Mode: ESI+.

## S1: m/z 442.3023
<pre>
70.0654, 3196 "C4H8N+"
72.0810, 3545 "C4H10N+"
84.0809, 2881 "C5H10N+"
86.0965, 2158 "C5H12N+"
116.0708, 2052 "C5H10NO2+"
120.0810, 2058 "C8H10N+"
129.1024, 10000 "C6H13N2O+"
162.0914, 2229 "C10H12NO+"
183.1493, 1111 "C10H19N2O+"
215.1392, 2411 "C10H19N2O3+"
228.1706, 5386 "C11H22N3O2+"
256.1656, 3748 "C12H22N3O3+"
309.2284, 1022 "C16H29N4O2+"
327.2393, 3418 "C16H31N4O3+"
</pre>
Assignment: Ion C21H40N5O5+, likely [M+H]+ of C21H39N5O5; structure open. Likely class: Carboxylic acids and derivatives. Estimated probability 0.99. Retention time: 1.8 min.

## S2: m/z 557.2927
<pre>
70.0654, 1985 "C4H8N+"
72.0811, 1165 "C4H10N+"
84.0446, 1586 "C4H6NO+"
84.0809, 4241 "C5H10N+"
86.0965, 4741 "C5H12N+"
91.8893, 1931
120.0809, 1240 "C8H10N+"
129.1024, 10000 "C6H13N2O+"
136.0760, 1511 "C8H10NO+"
148.0605, 977 "C5H10NO4+"
205.0820, 1008 "C7H13N2O5+"
222.1238, 1210 "C11H16N3O2+"
240.1348, 1973 "C11H18N3O3+"
335.2074, 1387
</pre>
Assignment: Composition C24H41N6O9+; not identified further. Likely class: Polypeptides. Estimated probability 0.94. Retention time: 1.5 min.

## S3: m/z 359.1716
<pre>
70.0654, 7451 "C4H8N+"
72.0810, 2040 "C4H10N+"
84.0808, 1017 "C5H10N+"
86.0965, 10000 "C5H12N+"
104.0529, 1213
116.0707, 2505 "C5H10NO2+"
120.0809, 1437 "C8H10N+"
129.1024, 1370 "C6H13N2O+"
153.1023, 2480 "C8H13N2O+"
159.0917, 1385 "C10H11N2+"
170.0600, 1212 "C11H8NO+"
201.1059, 1857
228.1340, 1053 "C10H18N3O3+"
229.1004, 938
</pre>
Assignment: Ion C18H23N4O4+, likely [M+H]+ of C18H22N4O4; structure open. Estimated probability 0.71. Retention time: 2.5 min.
Ranked candidates for C18H22N4O4 [M+H]+: NC(Cc1c[nH]c2ccccc12)C(=O)NCC(=O)N1CCCC1C(=O)O: 0.26 | other: 0.74

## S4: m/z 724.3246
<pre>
69.0701, 391
70.0654, 1664 "C4H8N+"
72.0811, 445 "C4H10N+"
84.0808, 806 "C5H10N+"
86.0965, 2869 "C5H12N+"
110.0714, 10000 "C5H8N3+"
111.0747, 757
129.1025, 1073 "C6H13N2O+"
143.1181, 560 "C7H15N2O+"
156.0768, 851 "C6H10N3O2+"
224.1030, 447 "C10H14N3O3+"
267.1090, 669 "C11H15N4O4+"
270.1081, 355
285.1193, 1698
</pre>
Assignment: Level 4: C29H49N5O16 | [M+H]+. Retention time: 2.0 min.

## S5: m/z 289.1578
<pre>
56.0500, 1812 "C3H6N+"
69.0701, 969 "C5H9+"
70.0654, 1659 "C4H8N+"
72.0810, 1669 "C4H10N+"
84.0809, 1070 "C5H10N+"
86.0965, 4287 "C5H12N+"
102.0550, 2151 "C4H8NO2+"
112.1122, 10000 "C7H14N+"
120.0809, 1935 "C8H10N+"
129.1025, 1492 "C6H13N2O+"
130.0691, 2147 "C6H12NS+"
176.0741, 7227 "C7H14NO2S+"
187.0903, 873 "C8H15N2OS+"
289.1580, 3530 "precursor"
</pre>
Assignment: Ion formula probably C13H25N2O3S+. Estimated probability 0.61. Retention time: 2.4 min.

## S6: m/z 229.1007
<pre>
70.0654, 1860 "C4H8N+"
72.0810, 1917 "C4H10N+"
84.0808, 285
86.0965, 1938 "C5H12N+"
116.0707, 233
125.0711, 549 "C6H9N2O+"
153.1022, 223
172.0063, 421
181.0973, 10000 "C9H13N2O2+ (CH4S lost)"
182.1009, 957
183.0225, 201
229.1003, 271 "precursor"
</pre>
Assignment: Composition C10H17N2O2S+; not identified further. Likely class: Carboxylic acids and derivatives. Estimated probability 0.95. Retention time: 2.2 min.

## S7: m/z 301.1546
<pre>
70.0655, 1427 "C4H8N+"
72.0810, 1004 "C4H10N+"
84.0809, 1033 "C5H10N+"
86.0965, 10000 "C5H12N+"
116.0707, 3364 "C5H10NO2+"
129.1024, 1595 "C6H13N2O+"
130.0653, 3972 "C9H8N+"
130.0866, 1194 "C6H12NO2+"
143.1181, 1560 "C7H15N2O+"
144.0810, 9688 "C10H10N+"
158.1175, 1619 "C8H16NO2+"
170.0601, 3567 "C11H8NO+"
188.0700, 1238 "C11H10NO2+"
301.1537, 3193 "precursor"
</pre>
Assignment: Composition C17H21N2O3+; not identified further. Estimated probability 0.99. Retention time: 2.8 min.

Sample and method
Source: Paraprevotella xylaniphila
Mass spectrometer: Q Exactive
Preparation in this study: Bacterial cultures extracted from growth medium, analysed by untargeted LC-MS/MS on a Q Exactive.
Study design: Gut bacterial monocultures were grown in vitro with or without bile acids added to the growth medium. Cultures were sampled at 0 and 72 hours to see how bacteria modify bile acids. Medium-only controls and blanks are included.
Time: 72 h
Material: bacterial culture
Strain: G000205165 | Paraprevotella xylaniphila DSM 19681
Treatment: no bile acids (control)
Study: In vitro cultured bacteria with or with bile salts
Keywords: Bile acids, Mono-culture
